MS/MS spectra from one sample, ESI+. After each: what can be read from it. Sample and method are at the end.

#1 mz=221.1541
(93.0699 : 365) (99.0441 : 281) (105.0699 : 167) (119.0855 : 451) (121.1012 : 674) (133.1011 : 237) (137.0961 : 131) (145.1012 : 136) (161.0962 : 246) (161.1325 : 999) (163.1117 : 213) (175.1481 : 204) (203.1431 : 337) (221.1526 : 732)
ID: Ion formula C14H21O2+; adduct and structure open. Confidence 1.00. Eluted at 521 s.
Peak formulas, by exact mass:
- 221.1526 C14H21O2+ (precursor)
- 203.1431 C14H19O+ loss of H2O
- 175.1481 C13H19+ loss of CH2O2
- 163.1117 C11H15O+ loss of C3H6O
- 161.1325 C12H17+ loss of C2H4O2
- 161.0962 C11H13O+ loss of C3H8O
- 145.1012 C11H13+ loss of C3H8O2
- 137.0961 C9H13O+ loss of C5H8O
- 119.0855 C9H11+ loss of C5H10O2
- 105.0699 C8H9+ loss of C6H12O2
- 99.0441 C5H7O2+ loss of C9H14
- 93.0699 C7H9+ loss of C7H12O2

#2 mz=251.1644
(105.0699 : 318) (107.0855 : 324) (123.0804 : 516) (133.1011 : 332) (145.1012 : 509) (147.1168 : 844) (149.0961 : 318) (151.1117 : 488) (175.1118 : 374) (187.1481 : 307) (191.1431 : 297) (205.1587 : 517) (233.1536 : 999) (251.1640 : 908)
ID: Ion C15H23O3+, likely [M+H]+ of C15H22O3; structure open. Confidence 0.92. Eluted at 536 s.
Peak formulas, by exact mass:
- 251.1640 C15H23O3+ (precursor)
- 233.1536 C15H21O2+ loss of H2O
- 205.1587 C14H21O+ loss of CH2O2
- 191.1431 C13H19O+ loss of C2H4O2
- 187.1481 C14H19+ loss of CH2O2 + H2O
- 175.1118 C12H15O+ loss of C3H8O2
- 151.1117 C10H15O+ loss of C5H8O2
- 147.1168 C11H15+ loss of C4H8O3
- 145.1012 C11H13+ loss of C4H10O3
- 107.0855 C8H11+ loss of C7H12O3
- 105.0699 C8H9+ loss of C7H14O3

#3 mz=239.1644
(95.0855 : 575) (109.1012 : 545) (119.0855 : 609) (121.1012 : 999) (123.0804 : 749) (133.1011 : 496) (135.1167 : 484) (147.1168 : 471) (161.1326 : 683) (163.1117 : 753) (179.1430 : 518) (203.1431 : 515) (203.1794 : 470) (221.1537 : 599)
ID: Ion formula C14H23O3+; adduct and structure open. Confidence 1.00. Eluted at 534 s.
Peak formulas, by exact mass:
- 221.1537 C14H21O2+ loss of H2O
- 203.1431 C14H19O+ loss of 2 H2O
- 179.1430 C12H19O+ loss of C2H4O2
- 163.1117 C11H15O+ loss of C3H8O2
- 161.1326 C12H17+ loss of C2H6O3
- 147.1168 C11H15+ loss of C3H8O3
- 135.1167 C10H15+ loss of C4H8O3
- 119.0855 C9H11+ loss of C5H12O3
- 109.1012 C8H13+ loss of C6H10O3
- 95.0855 C7H11+ loss of C7H12O3

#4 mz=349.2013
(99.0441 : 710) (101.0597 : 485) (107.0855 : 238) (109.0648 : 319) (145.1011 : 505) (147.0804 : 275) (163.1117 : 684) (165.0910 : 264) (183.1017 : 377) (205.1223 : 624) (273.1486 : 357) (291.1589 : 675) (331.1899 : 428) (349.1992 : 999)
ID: Ion formula C20H29O5+; adduct and structure open. Confidence 0.99. Eluted at 511 s.
Peak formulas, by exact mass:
- 349.1992 C20H29O5+ (precursor)
- 331.1899 C20H27O4+ loss of H2O
- 291.1589 C17H23O4+ loss of C3H6O
- 273.1486 C17H21O3+ loss of C3H8O2
- 205.1223 C13H17O2+ loss of C7H12O3
- 183.1017 C10H15O3+ loss of C10H14O2
- 165.0910 C10H13O2+ loss of C10H16O3
- 163.1117 C11H15O+ loss of C9H14O4
- 147.0804 C10H11O+
- 145.1011 C11H13+
- 109.0648 C7H9O+
- 107.0855 C8H11+
- 101.0597 C5H9O2+
- 99.0441 C5H7O2+

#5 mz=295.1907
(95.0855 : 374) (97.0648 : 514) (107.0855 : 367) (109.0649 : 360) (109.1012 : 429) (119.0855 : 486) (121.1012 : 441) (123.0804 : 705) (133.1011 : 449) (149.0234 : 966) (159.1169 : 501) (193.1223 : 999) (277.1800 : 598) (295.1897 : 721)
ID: Ion C17H27O4+, likely [M+H]+ of C17H26O4; structure open. Confidence 0.84. Eluted at 539 s.
Peak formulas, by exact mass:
- 295.1897 C17H27O4+ (precursor)
- 277.1800 C17H25O3+ loss of H2O
- 193.1223 C12H17O2+ loss of C5H10O2
- 159.1169 C12H15+ loss of C5H12O4
- 149.0234 C8H5O3+ loss of C9H22O
- 119.0855 C9H11+ loss of C8H16O4
- 109.1012 C8H13+ loss of C9H14O4
- 109.0649 C7H9O+ loss of C10H18O3
- 107.0855 C8H11+ loss of C9H16O4
- 97.0648 C6H9O+ loss of C11H18O3
- 95.0855 C7H11+
Structure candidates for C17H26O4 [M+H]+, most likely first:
- Phytuberin, CC(=O)OC(C)(C)C1CCC2(C)COC3(C)C=COC23C1, p=0.06
- CCOC(=O)C=C(C)C=CC12OC(CC1(C)C)CC2(C)O, p=0.05
- not listed, p=0.89

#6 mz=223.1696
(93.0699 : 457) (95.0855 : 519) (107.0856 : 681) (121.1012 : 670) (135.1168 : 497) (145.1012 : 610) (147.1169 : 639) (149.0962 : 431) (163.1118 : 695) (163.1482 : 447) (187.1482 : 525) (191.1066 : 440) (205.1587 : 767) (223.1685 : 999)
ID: Ion formula C14H23O2+; adduct and structure open. Confidence 1.00. Eluted at 512 s.
Peak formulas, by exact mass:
- 223.1685 C14H23O2+ (precursor)
- 205.1587 C14H21O+ loss of H2O
- 187.1482 C14H19+ loss of 2 H2O
- 163.1482 C12H19+ loss of C2H4O2
- 163.1118 C11H15O+ loss of C3H8O
- 147.1169 C11H15+ loss of C3H8O2
- 145.1012 C11H13+ loss of C3H10O2
- 135.1168 C10H15+ loss of C4H8O2
- 107.0856 C8H11+ loss of C6H12O2
- 95.0855 C7H11+ loss of C7H12O2
- 93.0699 C7H9+ loss of C7H14O2

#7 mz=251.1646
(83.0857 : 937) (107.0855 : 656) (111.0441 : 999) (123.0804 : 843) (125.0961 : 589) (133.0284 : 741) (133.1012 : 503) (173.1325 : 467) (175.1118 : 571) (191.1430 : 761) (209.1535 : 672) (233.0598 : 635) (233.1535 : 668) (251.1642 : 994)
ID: Ion C15H23O3+, likely [M+H]+ of C15H22O3; structure open. Confidence 0.80. Eluted at 509 s.
Peak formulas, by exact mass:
- 251.1642 C15H23O3+ (precursor)
- 233.1535 C15H21O2+ loss of H2O
- 209.1535 C13H21O2+ loss of C2H2O
- 191.1430 C13H19O+ loss of C2H4O2
- 175.1118 C12H15O+ loss of C3H8O2
- 173.1325 C13H17+ loss of C2H6O3
- 133.0284 C8H5O2+ loss of C7H18O
- 125.0961 C8H13O+ loss of C7H10O2
- 111.0441 C6H7O2+ loss of C9H16O
- 107.0855 C8H11+ loss of C7H12O3
- 83.0857 C6H11+ loss of C9H12O3

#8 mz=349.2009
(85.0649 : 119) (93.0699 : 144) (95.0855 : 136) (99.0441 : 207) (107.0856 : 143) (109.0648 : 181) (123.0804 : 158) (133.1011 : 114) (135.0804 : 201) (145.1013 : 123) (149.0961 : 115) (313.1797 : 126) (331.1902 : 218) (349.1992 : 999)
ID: Ion formula C20H29O5+; adduct and structure open. Confidence 0.99. Eluted at 528 s.
Peak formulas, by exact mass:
- 349.1992 C20H29O5+ (precursor)
- 331.1902 C20H27O4+ loss of H2O
- 313.1797 C20H25O3+ loss of 2 H2O
- 145.1013 C11H13+
- 109.0648 C7H9O+
- 107.0856 C8H11+
- 99.0441 C5H7O2+
- 95.0855 C7H11+
- 93.0699 C7H9+
- 85.0649 C5H9O+

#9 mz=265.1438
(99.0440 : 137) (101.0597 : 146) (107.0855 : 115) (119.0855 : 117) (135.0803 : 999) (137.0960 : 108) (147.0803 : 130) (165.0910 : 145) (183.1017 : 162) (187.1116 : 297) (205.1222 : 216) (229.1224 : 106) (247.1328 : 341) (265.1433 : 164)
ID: Ion formula C15H21O4+; adduct and structure open. Confidence 1.00. Eluted at 524 s.
Peak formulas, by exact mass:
- 265.1433 C15H21O4+ (precursor)
- 247.1328 C15H19O3+ loss of H2O
- 229.1224 C15H17O2+ loss of 2 H2O
- 205.1222 C13H17O2+ loss of C2H4O2
- 187.1116 C13H15O+ loss of C2H6O3
- 183.1017 C10H15O3+ loss of C5H6O
- 165.0910 C10H13O2+ loss of C5H8O2
- 147.0803 C10H11O+ loss of C5H10O3
- 137.0960 C9H13O+ loss of C6H8O3
- 119.0855 C9H11+ loss of C6H10O4
- 107.0855 C8H11+ loss of C7H10O4
- 101.0597 C5H9O2+ loss of C10H12O2
- 99.0440 C5H7O2+ loss of C10H14O2

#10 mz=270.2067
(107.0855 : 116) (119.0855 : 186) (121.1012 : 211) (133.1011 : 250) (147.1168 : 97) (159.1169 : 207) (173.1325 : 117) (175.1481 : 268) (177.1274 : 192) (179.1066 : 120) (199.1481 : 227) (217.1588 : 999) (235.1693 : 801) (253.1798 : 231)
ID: Ion C15H28NO3+, likely [M+NH4]+ of C15H24O3; structure open. Confidence 1.00. Eluted at 529 s.
Peak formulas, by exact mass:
- 253.1798 C15H25O3+ loss of NH3
- 235.1693 C15H23O2+ loss of H2O + NH3
- 217.1588 C15H21O+ loss of 2 H2O + NH3
- 199.1481 C15H19+ loss of H9NO3
- 177.1274 C12H17O+ loss of C3H11NO2
- 175.1481 C13H19+ loss of C2H9NO3
- 173.1325 C13H17+ loss of C2H11NO3
- 159.1169 C12H15+ loss of C3H13NO3
- 147.1168 C11H15+ loss of C4H13NO3
- 119.0855 C9H11+ loss of C6H17NO3
- 107.0855 C8H11+ loss of C7H17NO3

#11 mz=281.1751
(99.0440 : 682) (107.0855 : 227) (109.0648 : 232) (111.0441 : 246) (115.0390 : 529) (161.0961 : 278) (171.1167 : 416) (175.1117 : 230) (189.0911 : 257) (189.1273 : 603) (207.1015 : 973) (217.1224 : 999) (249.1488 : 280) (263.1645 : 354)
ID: Ion formula C16H25O4+; adduct and structure open. Confidence 1.00. Eluted at 512 s.
Peak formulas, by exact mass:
- 263.1645 C16H23O3+ loss of H2O
- 249.1488 C15H21O3+ loss of CH4O
- 217.1224 C14H17O2+ loss of C2H8O2
- 207.1015 C12H15O3+ loss of C4H10O
- 189.1273 C13H17O+ loss of C3H8O3
- 175.1117 C12H15O+ loss of C4H10O3
- 171.1167 C13H15+ loss of C3H10O4
- 161.0961 C11H13O+ loss of C5H12O3
- 115.0390 C5H7O3+ loss of C11H18O
- 111.0441 C6H7O2+ loss of C10H18O2
- 109.0648 C7H9O+ loss of C9H16O3
- 107.0855 C8H11+ loss of C8H14O4
- 99.0440 C5H7O2+ loss of C11H18O2

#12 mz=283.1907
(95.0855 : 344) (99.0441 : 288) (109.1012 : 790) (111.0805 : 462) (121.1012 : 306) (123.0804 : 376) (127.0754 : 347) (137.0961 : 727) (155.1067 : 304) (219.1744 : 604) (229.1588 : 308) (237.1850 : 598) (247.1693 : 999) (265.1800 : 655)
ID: Ion formula C16H27O4+; adduct and structure open. Confidence 1.00. Eluted at 526 s.
Peak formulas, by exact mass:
- 265.1800 C16H25O3+ loss of H2O
- 247.1693 C16H23O2+ loss of 2 H2O
- 237.1850 C15H25O2+ loss of CH2O2
- 229.1588 C16H21O+ loss of 3 H2O
- 219.1744 C15H23O+ loss of CH2O2 + H2O
- 155.1067 C9H15O2+ loss of C7H12O2
- 137.0961 C9H13O+ loss of C7H14O3
- 127.0754 C7H11O2+ loss of C9H16O2
- 111.0805 C7H11O+ loss of C9H16O3
- 109.1012 C8H13+ loss of C8H14O4
- 99.0441 C5H7O2+ loss of C11H20O2
- 95.0855 C7H11+ loss of C9H16O4

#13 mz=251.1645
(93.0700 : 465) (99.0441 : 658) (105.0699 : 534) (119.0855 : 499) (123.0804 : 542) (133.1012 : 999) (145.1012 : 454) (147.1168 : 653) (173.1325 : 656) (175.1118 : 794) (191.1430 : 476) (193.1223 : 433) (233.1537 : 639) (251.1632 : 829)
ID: Ion formula C15H23O3+; adduct and structure open. Confidence 1.00. Eluted at 521 s.
Peak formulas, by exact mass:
- 251.1632 C15H23O3+ (precursor)
- 233.1537 C15H21O2+ loss of H2O
- 193.1223 C12H17O2+ loss of C3H6O
- 191.1430 C13H19O+ loss of C2H4O2
- 175.1118 C12H15O+ loss of C3H8O2
- 173.1325 C13H17+ loss of C2H6O3
- 147.1168 C11H15+ loss of C4H8O3
- 145.1012 C11H13+ loss of C4H10O3
- 119.0855 C9H11+ loss of C6H12O3
- 105.0699 C8H9+ loss of C7H14O3
- 99.0441 C5H7O2+ loss of C10H16O
- 93.0700 C7H9+ loss of C8H14O3

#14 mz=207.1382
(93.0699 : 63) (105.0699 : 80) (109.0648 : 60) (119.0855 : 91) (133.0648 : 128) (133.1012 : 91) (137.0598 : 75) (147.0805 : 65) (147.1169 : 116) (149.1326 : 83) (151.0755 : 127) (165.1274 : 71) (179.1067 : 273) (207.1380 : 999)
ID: Ion formula C13H19O2+; adduct and structure open. Confidence 1.00. Eluted at 532 s.
Peak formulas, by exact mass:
- 207.1380 C13H19O2+ (precursor)
- 179.1067 C11H15O2+ loss of C2H4
- 165.1274 C11H17O+ loss of C2H2O
- 151.0755 C9H11O2+ loss of C4H8
- 149.1326 C11H17+ loss of C2H2O2
- 147.1169 C11H15+ loss of C2H4O2
- 147.0805 C10H11O+ loss of C3H8O
- 137.0598 C8H9O2+ loss of C5H10
- 133.0648 C9H9O+ loss of C4H10O
- 119.0855 C9H11+ loss of C4H8O2
- 109.0648 C7H9O+ loss of C6H10O
- 105.0699 C8H9+ loss of C5H10O2
- 93.0699 C7H9+ loss of C6H10O2

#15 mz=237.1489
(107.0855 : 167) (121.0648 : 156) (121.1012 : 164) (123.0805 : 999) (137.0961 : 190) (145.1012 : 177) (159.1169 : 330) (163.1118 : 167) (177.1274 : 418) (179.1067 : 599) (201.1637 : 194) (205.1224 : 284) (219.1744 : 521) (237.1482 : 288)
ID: Ion formula C14H21O3+; adduct and structure open. Confidence 1.00. Eluted at 510 s.
Peak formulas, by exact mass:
- 237.1482 C14H21O3+ (precursor)
- 205.1224 C13H17O2+ loss of CH4O
- 179.1067 C11H15O2+ loss of C3H6O
- 177.1274 C12H17O+ loss of C2H4O2
- 163.1118 C11H15O+ loss of C3H6O2
- 159.1169 C12H15+ loss of C2H6O3
- 145.1012 C11H13+ loss of C3H8O3
- 137.0961 C9H13O+ loss of C5H8O2
- 121.0648 C8H9O+ loss of C6H12O2
- 107.0855 C8H11+ loss of C6H10O3
Structure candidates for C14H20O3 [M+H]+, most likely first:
- CC(=O)C=C(C)C12OOC(C=C1C)CC2(C)C, p=0.19
- CC(=O)C=C(C)C12OC1(C)C1OC1CC2(C)C, p=0.05
- not listed, p=0.76

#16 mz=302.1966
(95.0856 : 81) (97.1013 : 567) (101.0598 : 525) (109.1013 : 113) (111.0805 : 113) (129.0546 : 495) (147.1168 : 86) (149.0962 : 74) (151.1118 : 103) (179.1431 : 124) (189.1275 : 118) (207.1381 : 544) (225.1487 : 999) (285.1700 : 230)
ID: Ion C15H28NO5+, likely [M+NH4]+ of C15H24O5; structure open. Confidence 0.99. Eluted at 514 s.
Peak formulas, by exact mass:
- 285.1700 C15H25O5+ loss of NH3
- 225.1487 C13H21O3+ loss of C2H7NO2
- 207.1381 C13H19O2+ loss of C2H9NO3
- 189.1275 C13H17O+ loss of C2H11NO4
- 179.1431 C12H19O+ loss of C3H9NO4
- 151.1118 C10H15O+ loss of C5H13NO4
- 147.1168 C11H15+ loss of C4H13NO5
- 129.0546 C6H9O3+ loss of C9H19NO2
- 111.0805 C7H11O+ loss of C8H17NO4
- 109.1013 C8H13+ loss of C7H15NO5
- 101.0598 C5H9O2+
- 97.1013 C7H13+
- 95.0856 C7H11+

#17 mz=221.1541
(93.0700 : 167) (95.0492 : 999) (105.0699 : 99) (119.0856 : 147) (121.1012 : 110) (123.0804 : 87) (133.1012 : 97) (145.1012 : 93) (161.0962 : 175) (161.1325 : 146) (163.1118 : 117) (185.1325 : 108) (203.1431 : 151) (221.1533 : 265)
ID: Ion formula C14H21O2+; adduct and structure open. Confidence 1.00. Eluted at 532 s.
Peak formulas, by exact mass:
- 221.1533 C14H21O2+ (precursor)
- 203.1431 C14H19O+ loss of H2O
- 185.1325 C14H17+ loss of 2 H2O
- 163.1118 C11H15O+ loss of C3H6O
- 161.1325 C12H17+ loss of C2H4O2
- 161.0962 C11H13O+ loss of C3H8O
- 145.1012 C11H13+ loss of C3H8O2
- 119.0856 C9H11+ loss of C5H10O2
- 105.0699 C8H9+ loss of C6H12O2
- 95.0492 C6H7O+ loss of C8H14O
- 93.0700 C7H9+ loss of C7H12O2

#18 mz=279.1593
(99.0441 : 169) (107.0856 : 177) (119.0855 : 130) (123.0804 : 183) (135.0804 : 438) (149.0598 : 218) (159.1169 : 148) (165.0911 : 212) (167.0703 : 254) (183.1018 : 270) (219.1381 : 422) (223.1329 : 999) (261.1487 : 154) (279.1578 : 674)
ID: Ion formula C16H23O4+; adduct and structure open. Confidence 1.00. Eluted at 533 s.
Peak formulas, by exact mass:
- 279.1578 C16H23O4+ (precursor)
- 261.1487 C16H21O3+ loss of H2O
- 223.1329 C13H19O3+ loss of C3H4O
- 219.1381 C14H19O2+ loss of C2H4O2
- 183.1018 C10H15O3+ loss of C6H8O
- 167.0703 C9H11O3+ loss of C7H12O
- 165.0911 C10H13O2+ loss of C6H10O2
- 159.1169 C12H15+ loss of C4H8O4
- 149.0598 C9H9O2+ loss of C7H14O2
- 119.0855 C9H11+ loss of C7H12O4
- 107.0856 C8H11+ loss of C8H12O4
- 99.0441 C5H7O2+ loss of C11H16O2

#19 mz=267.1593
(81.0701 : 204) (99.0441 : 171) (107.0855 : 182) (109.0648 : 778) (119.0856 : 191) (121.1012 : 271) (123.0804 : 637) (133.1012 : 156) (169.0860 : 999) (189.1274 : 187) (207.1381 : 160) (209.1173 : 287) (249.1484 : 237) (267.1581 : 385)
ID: Ion formula C15H23O4+; adduct and structure open. Confidence 1.00. Eluted at 520 s.
Peak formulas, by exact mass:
- 267.1581 C15H23O4+ (precursor)
- 249.1484 C15H21O3+ loss of H2O
- 209.1173 C12H17O3+ loss of C3H6O
- 207.1381 C13H19O2+ loss of C2H4O2
- 189.1274 C13H17O+ loss of C2H6O3
- 169.0860 C9H13O3+ loss of C6H10O
- 119.0856 C9H11+ loss of C6H12O4
- 109.0648 C7H9O+ loss of C8H14O3
- 107.0855 C8H11+ loss of C7H12O4
- 99.0441 C5H7O2+ loss of C10H16O2
- 81.0701 C6H9+ loss of C9H14O4

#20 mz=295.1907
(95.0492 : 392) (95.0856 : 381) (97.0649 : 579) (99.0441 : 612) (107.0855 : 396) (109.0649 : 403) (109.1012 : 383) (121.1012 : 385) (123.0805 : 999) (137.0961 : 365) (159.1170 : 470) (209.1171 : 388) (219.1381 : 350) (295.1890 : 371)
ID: Ion C17H27O4+, likely [M+H]+ of C17H26O4; structure open. Confidence 0.84. Eluted at 531 s.
Peak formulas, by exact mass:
- 295.1890 C17H27O4+ (precursor)
- 219.1381 C14H19O2+ loss of C3H8O2
- 209.1171 C12H17O3+ loss of C5H10O
- 159.1170 C12H15+ loss of C5H12O4
- 137.0961 C9H13O+ loss of C8H14O3
- 109.1012 C8H13+ loss of C9H14O4
- 109.0649 C7H9O+ loss of C10H18O3
- 107.0855 C8H11+ loss of C9H16O4
- 99.0441 C5H7O2+ loss of C12H20O2
- 97.0649 C6H9O+ loss of C11H18O3
- 95.0856 C7H11+
- 95.0492 C6H7O+

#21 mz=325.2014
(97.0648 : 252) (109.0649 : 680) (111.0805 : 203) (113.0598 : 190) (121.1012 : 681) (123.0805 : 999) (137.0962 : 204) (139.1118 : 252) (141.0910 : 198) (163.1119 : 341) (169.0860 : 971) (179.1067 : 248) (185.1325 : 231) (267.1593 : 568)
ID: Ion formula C18H29O5+; adduct and structure open. Confidence 0.99. Eluted at 529 s.
Peak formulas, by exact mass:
- 267.1593 C15H23O4+ loss of C3H6O
- 179.1067 C11H15O2+ loss of C7H14O3
- 169.0860 C9H13O3+ loss of C9H16O2
- 163.1119 C11H15O+ loss of C7H14O4
- 141.0910 C8H13O2+ loss of C10H16O3
- 139.1118 C9H15O+ loss of C9H14O4
- 137.0962 C9H13O+ loss of C9H16O4
- 113.0598 C6H9O2+
- 111.0805 C7H11O+
- 109.0649 C7H9O+
- 97.0648 C6H9O+

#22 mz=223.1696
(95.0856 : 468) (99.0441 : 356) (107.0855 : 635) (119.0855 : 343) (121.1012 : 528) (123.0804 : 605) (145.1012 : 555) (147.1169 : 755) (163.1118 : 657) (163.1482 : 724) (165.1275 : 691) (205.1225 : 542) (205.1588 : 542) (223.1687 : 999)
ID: Ion formula C14H23O2+; adduct and structure open. Confidence 0.99. Eluted at 517 s.
Peak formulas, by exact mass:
- 223.1687 C14H23O2+ (precursor)
- 205.1588 C14H21O+ loss of H2O
- 165.1275 C11H17O+ loss of C3H6O
- 163.1482 C12H19+ loss of C2H4O2
- 163.1118 C11H15O+ loss of C3H8O
- 147.1169 C11H15+ loss of C3H8O2
- 145.1012 C11H13+ loss of C3H10O2
- 119.0855 C9H11+ loss of C5H12O2
- 107.0855 C8H11+ loss of C6H12O2
- 99.0441 C5H7O2+ loss of C9H16
- 95.0856 C7H11+ loss of C7H12O2

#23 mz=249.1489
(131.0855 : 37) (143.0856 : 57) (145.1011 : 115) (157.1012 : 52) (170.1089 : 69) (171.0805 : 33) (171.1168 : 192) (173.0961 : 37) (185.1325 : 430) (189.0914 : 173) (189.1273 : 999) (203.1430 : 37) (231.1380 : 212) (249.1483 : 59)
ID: Ion C15H21O3+, likely [M+H]+ of C15H20O3; structure open. Confidence 0.74. Eluted at 525 s.
Peak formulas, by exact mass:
- 249.1483 C15H21O3+ (precursor)
- 231.1380 C15H19O2+ loss of H2O
- 189.1273 C13H17O+ loss of C2H4O2
- 189.0914 C12H13O2+ loss of C3H8O
- 185.1325 C14H17+ loss of CH2O2 + H2O
- 171.1168 C13H15+ loss of C2H6O3
- 157.1012 C12H13+ loss of C3H8O3
- 145.1011 C11H13+ loss of C4H8O3
- 143.0856 C11H11+ loss of C4H10O3

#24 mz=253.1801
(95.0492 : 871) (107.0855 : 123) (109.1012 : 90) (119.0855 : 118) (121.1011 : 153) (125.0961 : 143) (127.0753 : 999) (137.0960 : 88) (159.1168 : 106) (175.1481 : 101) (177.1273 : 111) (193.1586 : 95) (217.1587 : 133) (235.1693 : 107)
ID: Ion C15H25O3+, likely [M+H]+ of C15H24O3; structure open. Confidence 0.89. Eluted at 533 s.
Peak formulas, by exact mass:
- 235.1693 C15H23O2+ loss of H2O
- 217.1587 C15H21O+ loss of 2 H2O
- 193.1586 C13H21O+ loss of C2H4O2
- 177.1273 C12H17O+ loss of C3H8O2
- 175.1481 C13H19+ loss of C2H6O3
- 159.1168 C12H15+ loss of C3H10O3
- 137.0960 C9H13O+ loss of C6H12O2
- 127.0753 C7H11O2+ loss of C8H14O
- 125.0961 C8H13O+ loss of C7H12O2
- 119.0855 C9H11+ loss of C6H14O3
- 109.1012 C8H13+ loss of C7H12O3
- 107.0855 C8H11+ loss of C7H14O3
- 95.0492 C6H7O+ loss of C9H18O2

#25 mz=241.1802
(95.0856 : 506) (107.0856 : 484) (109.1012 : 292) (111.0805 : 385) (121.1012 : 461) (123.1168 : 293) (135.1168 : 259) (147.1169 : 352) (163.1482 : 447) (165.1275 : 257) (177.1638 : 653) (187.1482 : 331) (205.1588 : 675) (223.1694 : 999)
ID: Ion C14H25O3+, likely [M+H]+ of C14H24O3; structure open. Confidence 0.93. Eluted at 511 s.
Peak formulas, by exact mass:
- 223.1694 C14H23O2+ loss of H2O
- 205.1588 C14H21O+ loss of 2 H2O
- 187.1482 C14H19+ loss of 3 H2O
- 177.1638 C13H21+ loss of CH2O2 + H2O
- 165.1275 C11H17O+ loss of C3H8O2
- 163.1482 C12H19+ loss of C2H6O3
- 147.1169 C11H15+ loss of C3H10O3
- 135.1168 C10H15+ loss of C4H10O3
- 123.1168 C9H15+ loss of C5H10O3
- 111.0805 C7H11O+ loss of C7H14O2
- 109.1012 C8H13+ loss of C6H12O3
- 107.0856 C8H11+ loss of C6H14O3
- 95.0856 C7H11+ loss of C7H14O3

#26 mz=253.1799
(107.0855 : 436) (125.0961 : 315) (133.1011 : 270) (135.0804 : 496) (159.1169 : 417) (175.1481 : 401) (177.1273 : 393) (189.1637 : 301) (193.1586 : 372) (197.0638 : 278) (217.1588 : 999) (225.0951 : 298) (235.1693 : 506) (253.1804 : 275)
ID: Ion formula C15H25O3+; adduct and structure open. Confidence 1.00. Eluted at 539 s.
Peak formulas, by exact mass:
- 253.1804 C15H25O3+ (precursor)
- 235.1693 C15H23O2+ loss of H2O
- 217.1588 C15H21O+ loss of 2 H2O
- 193.1586 C13H21O+ loss of C2H4O2
- 189.1637 C14H21+ loss of CH2O2 + H2O
- 177.1273 C12H17O+ loss of C3H8O2
- 175.1481 C13H19+ loss of C2H6O3
- 159.1169 C12H15+ loss of C3H10O3
- 125.0961 C8H13O+ loss of C7H12O2
- 107.0855 C8H11+ loss of C7H14O3

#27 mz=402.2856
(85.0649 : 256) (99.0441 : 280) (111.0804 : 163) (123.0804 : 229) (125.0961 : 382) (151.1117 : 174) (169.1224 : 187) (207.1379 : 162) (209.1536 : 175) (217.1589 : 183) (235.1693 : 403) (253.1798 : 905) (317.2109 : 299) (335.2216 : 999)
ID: Ion C21H40NO6+, likely [M+NH4]+ of C21H36O6; structure open. Confidence 0.90. Eluted at 510 s.
Peak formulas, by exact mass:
- 335.2216 C20H31O4+ loss of CH9NO2
- 317.2109 C20H29O3+ loss of CH11NO3
- 253.1798 C15H25O3+ loss of C6H15NO3
- 217.1589 C15H21O+ loss of C6H19NO5
- 209.1536 C13H21O2+ loss of C8H19NO4
- 207.1379 C13H19O2+ loss of C8H21NO4
- 169.1224 C10H17O2+
- 151.1117 C10H15O+
- 125.0961 C8H13O+
- 111.0804 C7H11O+
- 99.0441 C5H7O2+
- 85.0649 C5H9O+

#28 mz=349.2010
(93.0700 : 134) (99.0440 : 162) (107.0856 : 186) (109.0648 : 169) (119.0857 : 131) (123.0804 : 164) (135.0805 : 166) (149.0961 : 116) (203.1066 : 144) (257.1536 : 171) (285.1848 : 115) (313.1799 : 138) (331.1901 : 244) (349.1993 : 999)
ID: Ion formula C20H29O5+; adduct and structure open. Confidence 0.99. Eluted at 534 s.
Peak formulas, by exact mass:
- 349.1993 C20H29O5+ (precursor)
- 331.1901 C20H27O4+ loss of H2O
- 313.1799 C20H25O3+ loss of 2 H2O
- 285.1848 C19H25O2+ loss of CH2O2 + H2O
- 257.1536 C17H21O2+ loss of C3H8O3
- 203.1066 C13H15O2+ loss of C7H14O3
- 119.0857 C9H11+
- 109.0648 C7H9O+
- 107.0856 C8H11+
- 99.0440 C5H7O2+
- 93.0700 C7H9+

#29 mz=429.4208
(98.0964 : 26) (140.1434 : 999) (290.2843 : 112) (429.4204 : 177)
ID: Ion C29H53N2+, likely [M+H]+ of C29H52N2; structure open. Confidence 0.97. Eluted at 514 s.
Peak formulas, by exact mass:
- 429.4204 C29H53N2+ (precursor)
- 290.2843 C20H36N+ loss of C9H17N
- 140.1434 C9H18N+
Structure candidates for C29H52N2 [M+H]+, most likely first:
- CC(C)=CCNCCCCN(CC=C(C)C)CC1C(C)=CCC2C(C)(C)CCCC12C, p=0.43
- not listed, p=0.57

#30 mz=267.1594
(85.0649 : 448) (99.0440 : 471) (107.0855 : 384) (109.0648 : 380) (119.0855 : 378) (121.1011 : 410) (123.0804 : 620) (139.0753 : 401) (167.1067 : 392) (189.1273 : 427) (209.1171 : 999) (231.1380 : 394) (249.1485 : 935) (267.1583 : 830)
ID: Ion formula C15H23O4+; adduct and structure open. Confidence 1.00. Eluted at 512 s.
Peak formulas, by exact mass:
- 267.1583 C15H23O4+ (precursor)
- 249.1485 C15H21O3+ loss of H2O
- 231.1380 C15H19O2+ loss of 2 H2O
- 209.1171 C12H17O3+ loss of C3H6O
- 189.1273 C13H17O+ loss of C2H6O3
- 167.1067 C10H15O2+ loss of C5H8O2
- 139.0753 C8H11O2+ loss of C7H12O2
- 119.0855 C9H11+ loss of C6H12O4
- 109.0648 C7H9O+ loss of C8H14O3
- 107.0855 C8H11+ loss of C7H12O4
- 99.0440 C5H7O2+ loss of C10H16O2
- 85.0649 C5H9O+ loss of C10H14O3

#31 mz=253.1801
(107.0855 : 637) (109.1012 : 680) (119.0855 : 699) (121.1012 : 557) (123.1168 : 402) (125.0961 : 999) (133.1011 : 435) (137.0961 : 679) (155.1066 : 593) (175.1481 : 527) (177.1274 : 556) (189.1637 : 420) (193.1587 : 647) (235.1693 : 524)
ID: Ion formula C15H25O3+; adduct and structure open. Confidence 1.00. Eluted at 527 s.
Peak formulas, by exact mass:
- 235.1693 C15H23O2+ loss of H2O
- 193.1587 C13H21O+ loss of C2H4O2
- 189.1637 C14H21+ loss of CH2O2 + H2O
- 177.1274 C12H17O+ loss of C3H8O2
- 175.1481 C13H19+ loss of C2H6O3
- 155.1066 C9H15O2+ loss of C6H10O
- 137.0961 C9H13O+ loss of C6H12O2
- 125.0961 C8H13O+ loss of C7H12O2
- 123.1168 C9H15+ loss of C6H10O3
- 119.0855 C9H11+ loss of C6H14O3
- 109.1012 C8H13+ loss of C7H12O3
- 107.0855 C8H11+ loss of C7H14O3

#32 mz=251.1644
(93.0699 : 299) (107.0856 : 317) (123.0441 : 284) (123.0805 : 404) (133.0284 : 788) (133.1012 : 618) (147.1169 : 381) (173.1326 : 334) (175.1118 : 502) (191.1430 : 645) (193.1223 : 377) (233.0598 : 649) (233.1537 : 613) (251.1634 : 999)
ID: Ion formula C15H23O3+; adduct and structure open. Confidence 1.00. Eluted at 515 s.
Peak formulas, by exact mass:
- 251.1634 C15H23O3+ (precursor)
- 233.1537 C15H21O2+ loss of H2O
- 193.1223 C12H17O2+ loss of C3H6O
- 191.1430 C13H19O+ loss of C2H4O2
- 175.1118 C12H15O+ loss of C3H8O2
- 173.1326 C13H17+ loss of C2H6O3
- 147.1169 C11H15+ loss of C4H8O3
- 133.0284 C8H5O2+ loss of C7H18O
- 123.0441 C7H7O2+ loss of C8H16O
- 107.0856 C8H11+ loss of C7H12O3
- 93.0699 C7H9+ loss of C8H14O3

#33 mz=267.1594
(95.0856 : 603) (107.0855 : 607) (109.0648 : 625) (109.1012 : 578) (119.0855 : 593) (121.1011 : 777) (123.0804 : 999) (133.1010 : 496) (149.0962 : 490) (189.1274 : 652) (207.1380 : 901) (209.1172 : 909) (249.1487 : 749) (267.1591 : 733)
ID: Ion formula C15H23O4+; adduct and structure open. Confidence 1.00. Eluted at 529 s.
Peak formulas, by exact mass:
- 267.1591 C15H23O4+ (precursor)
- 249.1487 C15H21O3+ loss of H2O
- 209.1172 C12H17O3+ loss of C3H6O
- 207.1380 C13H19O2+ loss of C2H4O2
- 189.1274 C13H17O+ loss of C2H6O3
- 119.0855 C9H11+ loss of C6H12O4
- 109.1012 C8H13+ loss of C7H10O4
- 109.0648 C7H9O+ loss of C8H14O3
- 107.0855 C8H11+ loss of C7H12O4
- 95.0856 C7H11+ loss of C8H12O4
Structure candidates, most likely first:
- CC1=COC2OC3(C)CCC4C(C)CCC1C24OO3 as [M+H]+, p=0.09
- Dihydroartemisinin, CC1CCC2C(C)C(O)OC3OC4(C)CCC1C32OO4 as [M+H-H2O]+, p=0.05
- not listed, p=0.86

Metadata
Source given for the study: environmental samples
Acquired on: Q Exactive
Preparation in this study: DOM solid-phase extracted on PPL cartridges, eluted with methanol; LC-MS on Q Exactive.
Sample metadata: material: seawater dissolved organic matter (PPL extract); extract: PPL solid-phase extraction, methanol; setting: water depth 2 m
Project: DOM - Patagonia Fjord
